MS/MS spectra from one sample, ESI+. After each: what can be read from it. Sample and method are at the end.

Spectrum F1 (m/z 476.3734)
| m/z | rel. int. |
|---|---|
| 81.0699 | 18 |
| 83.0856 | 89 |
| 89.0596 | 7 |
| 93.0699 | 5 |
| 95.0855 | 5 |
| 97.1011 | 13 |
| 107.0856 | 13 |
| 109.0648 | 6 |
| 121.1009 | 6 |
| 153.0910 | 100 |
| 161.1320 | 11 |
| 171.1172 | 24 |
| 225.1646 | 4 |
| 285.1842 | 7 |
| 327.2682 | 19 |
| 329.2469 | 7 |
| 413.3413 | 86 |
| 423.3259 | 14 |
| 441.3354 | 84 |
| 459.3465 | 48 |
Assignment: Ion formula C29H50NO4+; adduct and structure open. Estimated probability 1.00. tR 682 s.
Peaks:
  459.3465 = C29H47O4+ (NH3 lost)
  441.3354 = C29H45O3+ (H2O + NH3 lost)
  423.3259 = C29H43O2+ (2 H2O + NH3 lost)
  413.3413 = C28H45O2+ (CH5NO2 lost)
  329.2469 = C22H33O2+
  327.2682 = C23H35O+
  225.1646 = C17H21+
  171.1172 = C13H15+
  161.1320 = C12H17+
  153.0910 = C9H13O2+
  109.0648 = C7H9O+
  107.0856 = C8H11+
  97.1011 = C7H13+
  95.0855 = C7H11+
  93.0699 = C7H9+
  83.0856 = C6H11+
  81.0699 = C6H9+

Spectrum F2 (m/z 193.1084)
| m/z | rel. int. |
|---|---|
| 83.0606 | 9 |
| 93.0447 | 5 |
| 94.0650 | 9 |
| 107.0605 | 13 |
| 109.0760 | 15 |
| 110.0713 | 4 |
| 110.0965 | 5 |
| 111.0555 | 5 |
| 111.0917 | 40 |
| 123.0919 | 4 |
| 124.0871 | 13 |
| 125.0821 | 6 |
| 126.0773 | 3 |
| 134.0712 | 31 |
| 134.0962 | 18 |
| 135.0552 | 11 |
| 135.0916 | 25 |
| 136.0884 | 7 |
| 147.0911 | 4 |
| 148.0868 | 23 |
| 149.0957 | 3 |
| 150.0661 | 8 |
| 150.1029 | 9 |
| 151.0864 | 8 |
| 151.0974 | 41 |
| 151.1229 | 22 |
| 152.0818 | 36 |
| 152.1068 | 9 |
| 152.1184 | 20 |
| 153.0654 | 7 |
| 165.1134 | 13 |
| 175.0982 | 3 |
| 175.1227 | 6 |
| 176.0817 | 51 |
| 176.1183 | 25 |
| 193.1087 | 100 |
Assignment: Tentative composition C9H13N4O+. Estimated probability 0.82. tR 784 s.
Peaks:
  193.1087 = precursor
  176.0817 = C9H10N3O+ (NH3 lost)
  175.0982 = C9H11N4+ (H2O lost)
  165.1134 = C8H13N4+ (CO lost)
  152.0818 = C7H10N3O+ (C2H3N lost)
  151.0974 = C7H11N4+ (C2H2O lost)
  151.0864 = C8H11N2O+ (CH2N2 lost)
  150.1029 = C8H12N3+ (HNCO lost)
  150.0661 = C7H8N3O+ (C2H5N lost)
  148.0868 = C8H10N3+ (CH3NO lost)
  135.0916 = C8H11N2+ (CH2N2O lost)
  135.0552 = C7H7N2O+ (C2H6N2 lost)
  134.0712 = C7H8N3+ (C2H5NO lost)
  125.0821 = C5H9N4+ (C4H4O lost)
  124.0871 = C6H10N3+ (C3H3NO lost)
  123.0919 = C7H11N2+ (C2H2N2O lost)
  111.0917 = C6H11N2+ (C3H2N2O lost)
  111.0555 = C5H7N2O+ (C4H6N2 lost)
  110.0965 = C7H12N+ (C2HN3O lost)
  110.0713 = C5H8N3+ (C4H5NO lost)
  109.0760 = C6H9N2+ (C3H4N2O lost)
  107.0605 = C6H7N2+ (C3H6N2O lost)
  94.0650 = C6H8N+ (C3H5N3O lost)
  93.0447 = C5H5N2+
  83.0606 = C4H7N2+

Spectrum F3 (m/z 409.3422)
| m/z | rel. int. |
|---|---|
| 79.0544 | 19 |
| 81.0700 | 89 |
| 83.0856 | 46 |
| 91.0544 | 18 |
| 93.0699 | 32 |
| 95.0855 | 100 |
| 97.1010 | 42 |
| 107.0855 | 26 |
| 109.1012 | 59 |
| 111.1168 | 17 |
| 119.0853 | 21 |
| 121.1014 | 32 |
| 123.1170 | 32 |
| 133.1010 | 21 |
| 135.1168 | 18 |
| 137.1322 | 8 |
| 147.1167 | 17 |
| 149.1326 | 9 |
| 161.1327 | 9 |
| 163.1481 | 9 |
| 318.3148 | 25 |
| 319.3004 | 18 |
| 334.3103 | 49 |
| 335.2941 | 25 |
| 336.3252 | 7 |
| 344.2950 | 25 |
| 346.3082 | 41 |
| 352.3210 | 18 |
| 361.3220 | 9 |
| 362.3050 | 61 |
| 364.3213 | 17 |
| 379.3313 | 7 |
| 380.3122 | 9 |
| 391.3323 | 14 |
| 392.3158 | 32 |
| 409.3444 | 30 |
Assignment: Ion formula C24H45N2O3+; adduct and structure open. Estimated probability 0.99. tR 745 s.
Peaks:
  409.3444 = precursor
  392.3158 = C24H42NO3+ (NH3 lost)
  391.3323 = C24H43N2O2+ (H2O lost)
  379.3313 = C23H43N2O2+ (CH2O lost)
  364.3213 = C23H42NO2+ (CH3NO lost)
  362.3050 = C23H40NO2+ (CH5NO lost)
  361.3220 = C23H41N2O+ (CH4O2 lost)
  352.3210 = C22H42NO2+ (C2H3NO lost)
  344.2950 = C23H38NO+ (CH7NO2 lost)
  336.3252 = C22H42NO+ (C2H3NO2 lost)
  335.2941 = C22H39O2+ (C2H6N2O lost)
  334.3103 = C22H40NO+ (C2H5NO2 lost)
  319.3004 = C22H39O+ (C2H6N2O2 lost)
  318.3148 = C22H40N+ (C2H5NO3 lost)
  163.1481 = C12H19+
  161.1327 = C12H17+
  149.1326 = C11H17+
  147.1167 = C11H15+
  137.1322 = C10H17+
  135.1168 = C10H15+
  123.1170 = C9H15+
  119.0853 = C9H11+
  111.1168 = C8H15+
  109.1012 = C8H13+
  107.0855 = C8H11+
  97.1010 = C7H13+
  95.0855 = C7H11+
  93.0699 = C7H9+
  91.0544 = C7H7+
  83.0856 = C6H11+
  81.0700 = C6H9+
  79.0544 = C6H7+

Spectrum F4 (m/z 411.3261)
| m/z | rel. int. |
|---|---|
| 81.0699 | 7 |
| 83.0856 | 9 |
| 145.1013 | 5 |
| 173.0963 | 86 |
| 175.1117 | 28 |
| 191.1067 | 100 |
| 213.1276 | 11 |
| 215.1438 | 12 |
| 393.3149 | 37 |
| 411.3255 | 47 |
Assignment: Ion formula C28H43O2+; adduct and structure open. Class: Steroids and steroid derivatives. Estimated probability 1.00. tR 702 s.
Peaks:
  411.3255 = precursor
  393.3149 = C28H41O+ (H2O lost)
  215.1438 = C15H19O+
  213.1276 = C15H17O+
  191.1067 = C12H15O2+
  175.1117 = C12H15O+
  173.0963 = C12H13O+
  83.0856 = C6H11+
  81.0699 = C6H9+

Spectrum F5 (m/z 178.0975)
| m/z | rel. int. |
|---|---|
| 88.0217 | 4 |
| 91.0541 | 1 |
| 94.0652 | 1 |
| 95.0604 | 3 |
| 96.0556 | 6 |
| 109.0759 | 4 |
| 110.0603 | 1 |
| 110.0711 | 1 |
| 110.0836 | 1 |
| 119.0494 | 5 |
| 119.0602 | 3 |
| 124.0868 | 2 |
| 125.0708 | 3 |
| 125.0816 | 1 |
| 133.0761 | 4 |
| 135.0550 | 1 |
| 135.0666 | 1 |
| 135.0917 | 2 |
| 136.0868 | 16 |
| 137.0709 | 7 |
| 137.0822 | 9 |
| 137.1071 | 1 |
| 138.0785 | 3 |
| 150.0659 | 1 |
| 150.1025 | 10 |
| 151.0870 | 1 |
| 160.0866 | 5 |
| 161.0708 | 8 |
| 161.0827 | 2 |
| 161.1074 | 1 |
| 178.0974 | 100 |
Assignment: Ion formula C9H12N3O+; adduct and structure open. Estimated probability 0.99. tR 778 s.
Peaks:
  178.0974 = precursor
  161.0708 = C9H9N2O+ (NH3 lost)
  160.0866 = C9H10N3+ (H2O lost)
  151.0870 = C8H11N2O+ (HCN lost)
  150.1025 = C8H12N3+ (CO lost)
  150.0659 = C7H8N3O+ (C2H4 lost)
  138.0785 = C7H10N2O+•
  137.0709 = C7H9N2O+ (C2H3N lost)
  136.0868 = C7H10N3+ (C2H2O lost)
  135.0917 = C8H11N2+ (HNCO lost)
  135.0550 = C7H7N2O+ (C2H5N lost)
  133.0761 = C8H9N2+ (CH3NO lost)
  125.0708 = C6H9N2O+ (C3H3N lost)
  124.0868 = C6H10N3+ (C3H2O lost)
  119.0602 = C7H7N2+ (C2H5NO lost)
  119.0494 = C8H7O+ (CH5N3 lost)
  110.0711 = C5H8N3+ (C4H4O lost)
  110.0603 = C6H8NO+ (C3H4N2 lost)
  109.0759 = C6H9N2+ (C3H3NO lost)
  96.0556 = C4H6N3+ (C5H6O lost)
  95.0604 = C5H7N2+ (C4H5NO lost)
  94.0652 = C6H8N+ (C3H4N2O lost)
  91.0541 = C7H7+ (C2H5N3O lost)

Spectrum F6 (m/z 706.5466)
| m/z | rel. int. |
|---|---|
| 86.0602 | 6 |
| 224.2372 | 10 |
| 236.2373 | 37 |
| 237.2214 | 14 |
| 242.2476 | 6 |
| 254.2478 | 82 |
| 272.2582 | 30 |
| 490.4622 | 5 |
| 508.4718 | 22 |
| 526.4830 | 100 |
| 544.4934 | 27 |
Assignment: Likely formula C38H75NO10 ([M+H]+, ion C38H76NO10+). Estimated probability 0.99. tR 726 s.
Peaks:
  544.4934 = C32H66NO5+
  526.4830 = C32H64NO4+
  508.4718 = C32H62NO3+
  272.2582 = C16H34NO2+
  254.2478 = C16H32NO+
  242.2476 = C15H32NO+
  237.2214 = C16H29O+
  236.2373 = C16H30N+
  224.2372 = C15H30N+
  86.0602 = C4H8NO+

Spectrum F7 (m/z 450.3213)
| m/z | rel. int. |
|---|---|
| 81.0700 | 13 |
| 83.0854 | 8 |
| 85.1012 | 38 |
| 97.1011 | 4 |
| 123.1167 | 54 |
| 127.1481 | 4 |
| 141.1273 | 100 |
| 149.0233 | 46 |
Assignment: Ion formula C26H44NO5+; adduct and structure open. Class: Benzene and substituted derivatives. Estimated probability 0.97. tR 673 s.
Peaks:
  149.0233 = C8H5O3+
  141.1273 = C9H17O+
  127.1481 = C9H19+
  123.1167 = C9H15+
  97.1011 = C7H13+
  85.1012 = C6H13+
  83.0854 = C6H11+
  81.0700 = C6H9+

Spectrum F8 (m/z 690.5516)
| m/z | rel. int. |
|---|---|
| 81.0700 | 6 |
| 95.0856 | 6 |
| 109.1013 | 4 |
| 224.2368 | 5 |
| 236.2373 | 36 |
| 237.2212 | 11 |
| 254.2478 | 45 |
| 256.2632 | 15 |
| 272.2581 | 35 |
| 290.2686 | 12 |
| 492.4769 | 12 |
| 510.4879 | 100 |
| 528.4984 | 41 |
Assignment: Likely formula C38H75NO9 ([M+H]+, ion C38H76NO9+). Class: Fatty Acyls. Estimated probability 0.99. tR 738 s.
Peaks:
  528.4984 = C32H66NO4+
  510.4879 = C32H64NO3+
  492.4769 = C32H62NO2+
  290.2686 = C16H36NO3+
  272.2581 = C16H34NO2+
  256.2632 = C16H34NO+
  254.2478 = C16H32NO+
  237.2212 = C16H29O+
  236.2373 = C16H30N+
  224.2368 = C15H30N+
  109.1013 = C8H13+
  95.0856 = C7H11+
  81.0700 = C6H9+

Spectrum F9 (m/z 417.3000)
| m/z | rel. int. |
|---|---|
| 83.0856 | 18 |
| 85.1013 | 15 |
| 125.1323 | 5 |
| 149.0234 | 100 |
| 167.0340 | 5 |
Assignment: Likely formula C26H40O4 ([M+H]+, ion C26H41O4+). Estimated probability 0.78. tR 672 s.
Peaks:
  167.0340 = C8H7O4+
  149.0234 = C8H5O3+
  125.1323 = C9H17+
  85.1013 = C6H13+
  83.0856 = C6H11+
Possible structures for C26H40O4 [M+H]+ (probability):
  CCCCCC=CCCOC(=O)c1ccccc1C(=O)OCCCCCCCCC (in silico): 13%
  other: 87%

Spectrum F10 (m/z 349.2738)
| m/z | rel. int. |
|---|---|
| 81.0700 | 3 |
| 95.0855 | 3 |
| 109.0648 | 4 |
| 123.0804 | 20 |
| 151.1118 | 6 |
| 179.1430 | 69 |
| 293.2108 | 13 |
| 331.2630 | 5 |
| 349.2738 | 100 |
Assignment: Ion formula C22H37O3+; adduct and structure open. Estimated probability 1.00. tR 670 s.
Peaks:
  349.2738 = precursor
  331.2630 = C22H35O2+ (H2O lost)
  293.2108 = C18H29O3+ (C4H8 lost)
  179.1430 = C12H19O+
  151.1118 = C10H15O+
  123.0804 = C8H11O+
  109.0648 = C7H9O+
  95.0855 = C7H11+
  81.0700 = C6H9+

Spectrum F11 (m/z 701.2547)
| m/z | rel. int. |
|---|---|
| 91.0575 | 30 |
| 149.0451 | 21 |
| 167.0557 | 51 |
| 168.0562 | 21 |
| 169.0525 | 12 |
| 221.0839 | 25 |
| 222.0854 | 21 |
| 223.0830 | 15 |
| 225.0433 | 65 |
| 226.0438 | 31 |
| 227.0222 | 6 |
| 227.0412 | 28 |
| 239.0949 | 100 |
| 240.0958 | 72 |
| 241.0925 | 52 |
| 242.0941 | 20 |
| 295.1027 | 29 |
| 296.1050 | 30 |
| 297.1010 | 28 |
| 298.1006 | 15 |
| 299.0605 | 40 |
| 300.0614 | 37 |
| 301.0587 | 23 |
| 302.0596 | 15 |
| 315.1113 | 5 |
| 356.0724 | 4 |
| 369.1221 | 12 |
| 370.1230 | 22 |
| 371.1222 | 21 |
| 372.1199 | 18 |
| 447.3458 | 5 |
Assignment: No confident match or formula. tR 718 s.

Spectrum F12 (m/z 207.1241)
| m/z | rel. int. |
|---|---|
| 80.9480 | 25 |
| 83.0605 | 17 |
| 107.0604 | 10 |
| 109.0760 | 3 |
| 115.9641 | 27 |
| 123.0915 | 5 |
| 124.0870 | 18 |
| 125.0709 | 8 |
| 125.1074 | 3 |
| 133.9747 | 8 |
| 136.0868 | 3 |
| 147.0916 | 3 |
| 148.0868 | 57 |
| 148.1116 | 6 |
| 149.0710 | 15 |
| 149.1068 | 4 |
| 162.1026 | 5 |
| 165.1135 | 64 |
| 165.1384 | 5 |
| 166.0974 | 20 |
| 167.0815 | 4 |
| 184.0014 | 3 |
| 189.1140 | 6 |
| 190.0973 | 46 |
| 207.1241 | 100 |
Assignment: Ion formula C10H15N4O+; adduct and structure open. Estimated probability 1.00. tR 784 s.
Peaks:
  207.1241 = precursor
  190.0973 = C10H12N3O+ (NH3 lost)
  189.1140 = C10H13N4+ (H2O lost)
  166.0974 = C8H12N3O+ (C2H3N lost)
  165.1135 = C8H13N4+ (C2H2O lost)
  162.1026 = C9H12N3+ (CH3NO lost)
  149.1068 = C9H13N2+ (CH2N2O lost)
  149.0710 = C8H9N2O+ (C2H6N2 lost)
  148.0868 = C8H10N3+ (C2H5NO lost)
  147.0916 = C9H11N2+ (CH4N2O lost)
  136.0868 = C7H10N3+ (C3H5NO lost)
  125.1074 = C7H13N2+ (C3H2N2O lost)
  125.0709 = C6H9N2O+ (C4H6N2 lost)
  124.0870 = C6H10N3+ (C4H5NO lost)
  123.0915 = C7H11N2+ (C3H4N2O lost)
  109.0760 = C6H9N2+ (C4H6N2O lost)
  107.0604 = C6H7N2+
  83.0605 = C4H7N2+

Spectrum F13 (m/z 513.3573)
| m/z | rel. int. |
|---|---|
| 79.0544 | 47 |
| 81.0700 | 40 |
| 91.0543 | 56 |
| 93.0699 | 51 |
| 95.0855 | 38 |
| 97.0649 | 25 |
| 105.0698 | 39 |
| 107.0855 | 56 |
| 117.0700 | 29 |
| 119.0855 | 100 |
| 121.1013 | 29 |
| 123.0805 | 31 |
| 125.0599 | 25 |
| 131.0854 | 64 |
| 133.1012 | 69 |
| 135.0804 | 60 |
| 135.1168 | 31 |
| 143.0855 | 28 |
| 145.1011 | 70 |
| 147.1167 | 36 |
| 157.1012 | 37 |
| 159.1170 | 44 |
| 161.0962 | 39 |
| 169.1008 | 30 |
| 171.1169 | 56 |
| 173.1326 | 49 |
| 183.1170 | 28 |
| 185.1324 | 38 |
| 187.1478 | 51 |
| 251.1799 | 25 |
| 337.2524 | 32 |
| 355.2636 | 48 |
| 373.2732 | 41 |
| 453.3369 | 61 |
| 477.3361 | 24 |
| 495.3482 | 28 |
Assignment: Ion formula C32H49O5+; adduct and structure open. Estimated probability 1.00. tR 672 s.
Peaks:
  495.3482 = C32H47O4+ (H2O lost)
  477.3361 = C32H45O3+ (2 H2O lost)
  453.3369 = C30H45O3+ (C2H4O2 lost)
  373.2732 = C24H37O3+
  355.2636 = C24H35O2+
  337.2524 = C24H33O+
  251.1799 = C19H23+
  187.1478 = C14H19+
  185.1324 = C14H17+
  183.1170 = C14H15+
  173.1326 = C13H17+
  171.1169 = C13H15+
  169.1008 = C13H13+
  161.0962 = C11H13O+
  159.1170 = C12H15+
  157.1012 = C12H13+
  147.1167 = C11H15+
  143.0855 = C11H11+
  135.1168 = C10H15+
  135.0804 = C9H11O+
  131.0854 = C10H11+
  125.0599 = C7H9O2+
  123.0805 = C8H11O+
  119.0855 = C9H11+
  117.0700 = C9H9+
  107.0855 = C8H11+
  105.0698 = C8H9+
  97.0649 = C6H9O+
  95.0855 = C7H11+
  93.0699 = C7H9+
  91.0543 = C7H7+
  81.0700 = C6H9+
  79.0544 = C6H7+

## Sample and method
Source given for the study: environmental samples
MS platform: Q Exactive
Sample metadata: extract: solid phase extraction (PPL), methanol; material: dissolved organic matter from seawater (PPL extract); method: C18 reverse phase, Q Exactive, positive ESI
Data set: Lab ETNP 2017 and 2018
